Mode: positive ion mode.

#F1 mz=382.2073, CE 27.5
strong (>30%): 185.1175 [C10H17O3+ (C6H15NO6 lost)] 203.1280 [C10H19O4+ (C6H13NO5 lost)] 167.1069 [C10H15O2+] 107.0860 [C8H11+]
medium (5-30%): 85.0291 109.1016 [C8H13+] 121.1016 [C9H13+] 125.0965 139.1119 [C9H15O+] 155.1068 [C9H15O2+] 81.0707 [C6H9+] 95.0862 [C7H11+] 79.0551 [C6H7+] 55.0551 [C4H7+] 123.0806 95.0496 [C6H7O+] 99.0809 [C6H11O+] 69.0344 93.0705 [C7H9+] 137.0967 [C9H13O+] 83.0497 97.0290 127.0389 149.0960 157.1225 [C9H17O2+] 69.0707 [C5H9+] 145.0498 97.0653 105.0187 67.0550 [C5H7+]
weak (<5%): 91.0550 [C7H7+] 81.0341 [C5H5O+] 59.0499 [C3H7O+] 85.0656 [C5H9O+] 87.0083 109.0284
Assignment: Level 3: related to the [M+NH4]+ ion of Deoxyloganic acid (Not validated), CC1CCC2C(C(=O)O)=COC(OC3OC(CO)C(O)C(O)C3O)C12, with +H4 (+4.0313 Da). (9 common, 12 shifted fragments) So [M+NH4]+ of C16H28O9. Treat the relationship as a lead only.

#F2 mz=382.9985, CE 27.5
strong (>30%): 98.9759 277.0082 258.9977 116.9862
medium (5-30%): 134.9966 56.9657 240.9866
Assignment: Not annotated.

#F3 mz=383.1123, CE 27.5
strong (>30%): 383.1126 [C21H19O7+ (precursor)]
medium (5-30%): 175.0392 [C10H7O3+] 179.0342 [C9H7O4+] 139.0392 [C7H7O3+] 203.0342 [C11H7O4+ (C10H12O3 lost)] 245.0815 [C14H13O4+ (C7H6O3 lost)] 341.0656 [C18H13O7+ (C3H6 lost)] 163.0389 [C9H7O3+] 134.0363 [C8H6O2+•] 162.0311 [C9H6O3+•] 123.0446 [C7H7O2+] 147.0442 [C9H7O2+] 313.0705 [C17H13O6+ (C4H6O lost)]
weak (<5%): 201.0544 [C12H9O3+ (C9H10O4 lost)] 267.0656 [C16H11O4+ (C5H8O3 lost)] 191.0340 [C10H7O4+ (C11H12O3 lost)] 67.0549 [C5H7+] 78.0471 [C6H6+•] 135.0441 [C8H7O2+] 229.0495 [C13H9O4+ (C8H10O3 lost)] 187.0393 [C11H7O3+ (C10H12O4 lost)] 295.0608 [C17H11O5+ (C4H8O2 lost)] 239.0709 [C15H11O3+ (C6H8O4 lost)] 151.0396 [C8H7O3+] 106.0416 [C7H6O+•] 119.0493 [C8H7O+] 176.0467 [C10H8O3+•] 107.0496 [C7H7O+] 79.0549 [C6H7+] 91.0549 [C7H7+] 159.0444 [C10H7O2+] 291.1951 365.2331 119.0858 [C9H11+] 55.0187 [C3H3O+] 257.0440 [C14H9O5+ (C7H10O2 lost)]
Assignment: Best ion formula, uncertain: C21H19O7+.

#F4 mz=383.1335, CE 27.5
strong (>30%): 383.1335 [C18H23O9+ (precursor)] 263.0915 [C14H15O5+ (C4H8O4 lost)] 233.0809 [C13H13O4+ (C5H10O5 lost)] 365.1231 [C18H21O8+ (H2O lost)] 234.0886 [C13H14O4+•] 347.1130 [C18H19O7+ (2 H2O lost)]
medium (5-30%): 287.0914 [C16H15O5+ (C2H8O4 lost)] 317.1015 [C17H17O6+ (CH6O3 lost)] 273.1117 [C16H17O4+ (C2H6O5 lost)] 247.0969 [C14H15O4+ (C4H8O5 lost)] 329.1026 [C18H17O6+ (3 H2O lost)] 245.0812 [C14H13O4+ (C4H10O5 lost)] 301.1069 [C17H17O5+ (CH6O4 lost)] 248.0677 167.1069
weak (<5%): 217.0502 [C12H9O4+ (C6H14O5 lost)] 206.0937 258.0888 275.0906 293.1021 [C15H17O6+ (C3H6O3 lost)]
Assignment: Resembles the [M+H]+ spectrum of Isobiflorin (Cc1cc(=O)c2c(O)cc(O)c(C3OC(CO)C(O)C(O)C3O)c2o1, m/z 355.1024); the precursor differs by +C2H4. 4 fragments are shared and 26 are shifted. Likely C18H22O9, observed as [M+H]+. Treat the relationship as a lead only.

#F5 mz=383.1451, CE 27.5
strong (>30%): 203.0816 [C11H11N2O2+ (C6H12O6 lost)] 157.0762 [C10H9N2+] 130.0652 [C9H8N+] 221.0921 [C11H13N2O3+ (C6H10O5 lost)] 175.0867 [C10H11N2O+] 158.0602 [C10H8NO+] 263.1028 [C13H15N2O4+ (C4H8O4 lost)] 365.1345 [C17H21N2O7+ (H2O lost)] 383.1447 [C17H23N2O8+ (precursor)] 217.0973 [C12H13N2O2+ (C5H10O6 lost)] 85.0291 [C4H5O2+]
medium (5-30%): 245.0924 [C13H13N2O3+ (C4H10O5 lost)] 144.0807 [C10H10N+] 145.0762 [C9H9N2+] 200.0708 [C12H10NO2+ (C5H13NO6 lost)] 132.0446 [C8H6NO+] 183.0916 [C12H11N2+] 185.0712 [C11H9N2O+ (C6H14O7 lost)] 227.0819 199.0865 [C12H11N2O+ (C5H12O7 lost)] 172.0758 [C11H10NO+] 347.1240 [C17H19N2O6+ (2 H2O lost)] 146.0601 [C9H8NO+] 348.1073 169.0758 [C11H9N2+] 97.0290 [C5H5O2+] 171.0915 [C11H11N2+] 174.0548 [C10H8NO2+] 69.0342 [C4H5O+] 209.0713 [C13H9N2O+ (C4H14O7 lost)] 159.0917 [C10H11N2+] 231.0760 [C12H11N2O3+ (C5H12O5 lost)] 132.0810 [C9H10N+] 329.1126 81.0340 [C5H5O+] 299.1024 [C16H15N2O4+ (CH8O4 lost)]
Assignment: Ion C17H23N2O8+, likely [M+H]+ of C17H22N2O8; structure open.
Candidates for C17H22N2O8 [M+H]+, with the chance of each: NC(Cc1c(C2(O)OC(CO)C(O)C(O)C2O)[nH]c2ccccc12)C(=O)O, p=6%; NC(CC1(C2OC(CO)C(O)C(O)C2O)C(=O)Nc2ccccc21)C(=O)O (in silico), p=4%; something else, p=90%

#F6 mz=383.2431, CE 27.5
strong (>30%): 203.1797 [C15H23+ (C6H12O6 lost)] 147.1170 [C11H15+] 105.0704 [C8H9+] 119.0859 [C9H11+]
medium (5-30%): 95.0861 [C7H11+] 133.1013 [C10H13+] 109.1016 [C8H13+] 81.0706 [C6H9+] 107.0860 [C8H11+] 91.0548 [C7H7+] 93.0705 [C7H9+] 161.1326 [C12H17+] 121.1016 [C9H13+] 67.0551 [C5H7+] 85.0291 [C4H5O2+] 123.1169 [C9H15+]
weak (<5%): 69.0707 [C5H9+] 79.0550 [C6H7+] 55.0551 [C4H7+]
Assignment: The ion is C21H35O6+. Class: Prenol lipids.

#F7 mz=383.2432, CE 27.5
strong (>30%): 203.1796 [C15H23+ (C6H12O6 lost)] 147.1169 [C11H15+] 105.0704 [C8H9+]
medium (5-30%): 119.0858 [C9H11+] 133.1014 [C10H13+] 95.0861 [C7H11+] 107.0859 [C8H11+] 145.1013 [C11H13+] 81.0705 [C6H9+] 93.0705 [C7H9+] 146.0602 163.1119 [C11H15O+] 91.0549 [C7H7+] 109.1016 [C8H13+] 152.1436 79.0550 [C6H7+] 188.0709 67.0552 [C5H7+] 161.1326 [C12H17+] 121.1016 [C9H13+] 69.0342 [C4H5O+] 83.0497 [C5H7O+] 157.0502 [C7H9O4+] 97.0291 [C5H5O2+] 173.0964 [C12H13O+] 131.0856 [C10H11+] 175.0602 [C7H11O5+] 196.1702 159.1172 [C12H15+] 85.0292 [C4H5O2+] 191.1064 [C12H15O2+ (C9H20O4 lost)] 121.0651 [C8H9O+] 55.0552 [C4H7+] 69.0708 [C5H9+]
weak (<5%): 117.0700 [C9H9+] 87.0446 [C4H7O2+]
Assignment: The ion is C21H35O6+. Class: Prenol lipids.

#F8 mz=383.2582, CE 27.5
strong (>30%): 93.0705 [C7H9+] 383.2585 [C25H35O3+ (precursor)] 221.1537 [C14H21O2+ (C11H14O lost)] 105.0704 [C8H9+] 119.0858 [C9H11+] 91.0549 [C7H7+] 121.1016 [C9H13+] 107.0861 [C8H11+] 95.0861 [C7H11+] 151.0755 [C9H11O2+] 157.1014 [C12H13+] 67.0551 [C5H7+] 81.0706 [C6H9+] 131.0857 [C10H11+] 145.1012 [C11H13+] 165.0911 [C10H13O2+] 109.1015 [C8H13+] 133.1015 [C10H13+] 123.0807 [C8H11O+] 95.0497 [C6H7O+] 135.0807 [C9H11O+]
medium (5-30%): 149.0964 [C10H13O+] 203.1431 [C14H19O+ (C11H16O2 lost)] 147.0807 [C10H11O+] 79.0550 [C6H7+] 109.0652 [C7H9O+] 143.0857 [C11H11+] 234.1619 [C15H22O2+•] 175.1116 [C12H15O+] 161.0962 [C11H13O+] 55.0551 [C4H7+] 147.1170 [C11H15+] 159.1173 [C12H15+] 185.1328 [C14H17+ (C11H18O3 lost)] 142.0777 [C11H10+•] 97.0654 [C6H9O+]
Assignment: Ion C25H35O3+, likely [M+H]+ of C25H34O3; structure open. Class: Prenol lipids.
Candidates for C25H34O3 [M+H]+, with the chance of each: 5,6-epoxy-3-hydroxy-5,6-dihydro-12'-apo-beta-caroten-12'-al, CC(C=O)=CC=CC=C(C)C=CC=C(C)C=CC12OC1(C)CC(O)CC2(C)C, p=25%; CC(C=O)=CC=CC=C(C)C=CC=C(C)C=C=C1C(C)(C)CC(O)CC1(C)O, p=4%; CC(C=CC=C(C)C=CC1=C(C)C(=O)C(O)CC1(C)C)=CC=CC=C(C)CO (in silico), p=3%; something else, p=68%

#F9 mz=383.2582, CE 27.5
strong (>30%): 93.0705 [C7H9+] 383.2593 [C25H35O3+ (precursor)] 105.0703 [C8H9+] 221.1540 [C14H21O2+ (C11H14O lost)] 81.0706 [C6H9+] 119.0859 [C9H11+] 121.1016 [C9H13+] 67.0551 [C5H7+] 145.1015 [C11H13+] 91.0549 [C7H7+] 157.1013 [C12H13+] 107.0861 [C8H11+] 109.1017 [C8H13+] 95.0861 [C7H11+] 79.0549 [C6H7+] 131.0858 [C10H11+] 165.0911 [C10H13O2+] 151.0754 [C9H11O2+] 133.1015 [C10H13+] 109.0652 [C7H9O+] 123.0809 [C8H11O+]
medium (5-30%): 95.0497 [C6H7O+] 161.0963 [C11H13O+] 143.0856 [C11H11+] 147.0809 [C10H11O+] 135.0809 [C9H11O+] 175.1119 [C12H15O+] 203.1434 [C14H19O+ (C11H16O2 lost)] 149.0964 [C10H13O+] 142.0777 [C11H10+•] 129.0700 [C10H9+] 121.0651 [C8H9O+] 185.1330 [C14H17+ (C11H18O3 lost)] 159.1167 [C12H15+] 55.0551 [C4H7+] 97.0656 [C6H9O+]
Assignment: Ion C25H35O3+, likely [M+H]+ of C25H34O3; structure open. Class: Prenol lipids.
Candidates for C25H34O3 [M+H]+, with the chance of each: 5,6-epoxy-3-hydroxy-5,6-dihydro-12'-apo-beta-caroten-12'-al, CC(C=O)=CC=CC=C(C)C=CC=C(C)C=CC12OC1(C)CC(O)CC2(C)C, p=25%; CC(C=O)=CC=CC=C(C)C=CC=C(C)C=C=C1C(C)(C)CC(O)CC1(C)O, p=4%; CC(C=CC=C(C)C=CC1=C(C)C(=O)C(O)CC1(C)C)=CC=CC=C(C)CO (in silico), p=3%; something else, p=68%

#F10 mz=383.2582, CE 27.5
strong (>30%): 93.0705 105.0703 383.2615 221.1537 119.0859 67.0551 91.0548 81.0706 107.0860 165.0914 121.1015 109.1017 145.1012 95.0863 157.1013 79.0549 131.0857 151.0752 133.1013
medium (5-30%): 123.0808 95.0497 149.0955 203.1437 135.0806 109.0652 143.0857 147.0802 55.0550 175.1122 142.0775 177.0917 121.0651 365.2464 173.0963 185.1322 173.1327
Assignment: No confident match or formula.

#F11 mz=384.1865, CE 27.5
strong (>30%): 85.0291 [C4H5O2+] 105.0187 [C3H5O4+] 127.0393 [C6H7O3+] 87.0084 [C3H3O3+] 97.0290 [C5H5O2+] 145.0497 [C6H9O4+] 109.0289 [C6H5O2+] 69.0344 [C4H5O+]
medium (5-30%): 231.0501 81.0342 [C5H5O+] 159.0290 [C6H7O5+] 99.0447 [C5H7O2+] 249.0614 53.0395 [C4H5+] 61.0295 [C2H5O2+] 119.1072 [C6H15O2+] 73.0292 [C3H5O2+] 55.0186 [C3H3O+]
weak (<5%): 57.0343 [C3H5O+] 213.0398 117.0184 [C4H5O4+]
Assignment: Ion C15H30NO10+, likely [M+NH4]+ of C15H26O10; structure open.
Candidates for C15H26O10 [M+NH4]+, with the chance of each: CCCCOCCOC1OC(COC(=O)CC(=O)O)C(O)C(O)C1O (in silico), p=19%; something else, p=81%

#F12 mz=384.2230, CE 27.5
strong (>30%): 187.1330 [C10H19O3+ (C6H15NO6 lost)] 81.0706 [C6H9+]
medium (5-30%): 169.1225 [C10H17O2+] 151.1119 [C10H15O+] 71.0499 [C4H7O+] 123.1171 [C9H15+] 238.0533 85.0290 [C4H5O2+] 109.1016 [C8H13+] 107.0860 [C8H11+] 157.1224 [C9H17O2+] 139.1120 [C9H15O+] 205.1437 [C10H21O4+ (C6H13NO5 lost)] 69.0707 [C5H9+] 111.1171 [C8H15+]
weak (<5%): 79.0549 [C6H7+]
Assignment: Ion C16H34NO9+, likely [M+NH4]+ of C16H30O9; structure open.

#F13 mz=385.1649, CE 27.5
strong (>30%): 161.0599 [C10H9O2+] 297.1125 [C18H17O4+ (C4H8O2 lost)] 293.1175 [C19H17O3+ (C3H8O3 lost)] 325.1436 [C20H21O4+ (C2H4O2 lost)] 265.0861 [C17H13O3+ (C5H12O3 lost)] 137.0598 [C8H9O2+] 385.1650 [C22H25O6+ (precursor)] 233.0963 [C17H13O+ (C5H12O5 lost)] 163.0756 [C10H11O2+]
medium (5-30%): 265.1220 [C18H17O2+ (C4H8O4 lost)] 261.0911 237.0911 [C16H13O2+ (C6H12O4 lost)] 205.1011 [C16H13+ (C6H12O6 lost)] 353.1391 [C21H21O5+ (CH4O lost)] 194.0729 [C14H10O+•] 222.0674 [C15H10O2+•] 105.0703 [C8H9+] 278.0931 107.0497 [C7H7O+] 146.0364 [C9H6O2+•] 131.0495 [C9H7O+] 201.0909 [C13H13O2+ (C9H12O4 lost)] 151.0754 [C9H11O2+] 340.2360 250.0993 [C17H14O2+•] 175.0757 [C11H11O2+] 133.0647 [C9H9O+] 103.0548 [C8H7+] 115.0545 [C9H7+] 205.0649 [C15H9O+ (C7H16O5 lost)] 190.0779 343.1545 [C20H23O5+ (C2H2O lost)] 284.1734 235.0760 [C16H11O2+ (C6H14O4 lost)] 218.0722 311.1273
Assignment: The ion is C22H25O6+.

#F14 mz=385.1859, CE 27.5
strong (>30%): 147.1169 [C11H15+] 81.0706 [C6H9+] 367.1751 [C19H27O7+ (H2O lost)] 165.1275 [C11H17O+] 229.1434 [C12H21O4+ (C7H8O4 lost)] 105.0703 [C8H9+] 67.0551 [C5H7+] 95.0497 [C6H7O+] 123.1171 [C9H15+] 119.0858 [C9H11+]
medium (5-30%): 139.0390 [C7H7O3+] 91.0547 [C7H7+] 121.1015 [C9H13+] 111.0445 [C6H7O2+] 223.1694 [C14H23O2+ (C5H6O6 lost)] 79.0549 [C6H7+] 83.0498 [C5H7O+] 95.0861 [C7H11+] 107.0860 [C8H11+] 93.0705 [C7H9+] 385.1876 [C19H29O8+ (precursor)] 69.0707 [C5H9+] 183.1381 [C11H19O2+] 55.0552 [C4H7+] 193.1224 [C12H17O2+ (C7H12O6 lost)] 97.0653 [C6H9O+] 217.0863 85.0655 [C5H9O+] 83.0863 [C6H11+] 339.1807 [C18H27O6+ (CH2O2 lost)] 65.0394 [C5H5+] 123.0807 [C8H11O+] 69.0344 [C4H5O+] 93.0342 [C6H5O+] 121.0288 [C7H5O2+] 109.0652 [C7H9O+]
Assignment: Ion C19H29O8+, likely [M+H]+ of C19H28O8; structure open.

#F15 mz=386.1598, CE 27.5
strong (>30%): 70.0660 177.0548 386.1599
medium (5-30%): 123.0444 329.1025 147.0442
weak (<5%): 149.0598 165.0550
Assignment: Not annotated.

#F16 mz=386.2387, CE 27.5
strong (>30%): 207.1593 [C10H23O4+ (C6H13NO5 lost)] 89.0604 [C4H9O2+]
medium (5-30%): 151.0966 [C6H15O4+] 133.0862 [C6H13O3+] 85.0291 [C4H5O2+] 57.0708 [C4H9+] 145.1225 [C8H17O2+] 101.0966 [C6H13O+] 55.0552 [C4H7+]
weak (<5%): 69.0343 [C4H5O+]
Assignment: Ion C16H36NO9+, likely [M+NH4]+ of C16H32O9; structure open. Class: Organooxygen compounds.
Candidates for C16H32O9 [M+NH4]+, with the chance of each: CCCCOCCOCCOCCOC1OC(CO)C(O)C(O)C1O (in silico), p=22%; something else, p=78%

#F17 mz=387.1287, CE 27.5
strong (>30%): 167.0704 [C9H11O3+]
weak (<5%): 193.0861 [C11H13O3+ (C6H10O7 lost)] 211.0967 [C11H15O4+ (C6H8O6 lost)] 123.0444 [C7H7O2+]
Assignment: The ion is C17H23O10+.

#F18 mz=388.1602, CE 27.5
strong (>30%): 85.0291 [C4H5O2+] 127.0393 [C6H7O3+] 105.0187 [C3H5O4+] 87.0083 [C3H3O3+] 145.0497 [C6H9O4+] 69.0343 [C4H5O+]
medium (5-30%): 97.0290 [C5H5O2+] 109.0288 [C6H5O2+] 231.0502 [C9H11O7+ (C8H15NO2 lost)] 81.0342 [C5H5O+] 159.0289 [C6H7O5+] 99.0445 [C5H7O2+] 249.0607 [C9H13O8+ (C8H13NO lost)] 105.0704 [C8H9+] 55.0188 [C3H3O+] 53.0395 [C4H5+] 73.0291 [C3H5O2+] 61.0293 [C2H5O2+] 57.0343 [C3H5O+]
weak (<5%): 189.0390 [C7H9O6+ (C10H17NO3 lost)]
Assignment: Ion C17H26NO9+, likely [M+NH4]+ of C17H22O9; structure open. Class: Organooxygen compounds.
Candidates for C17H22O9 [M+NH4]+, with the chance of each: O=C(O)CC(=O)OCC1OC(OCCc2ccccc2)C(O)C(O)C1O (in silico), p=15%; something else, p=85%

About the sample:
Organism listed for the study: Biancaea decapetala
Mass spectrometer: Q Exactive
Study: Reference metabolome of Biancaea decapetala, several tissues, redundant spectra removed
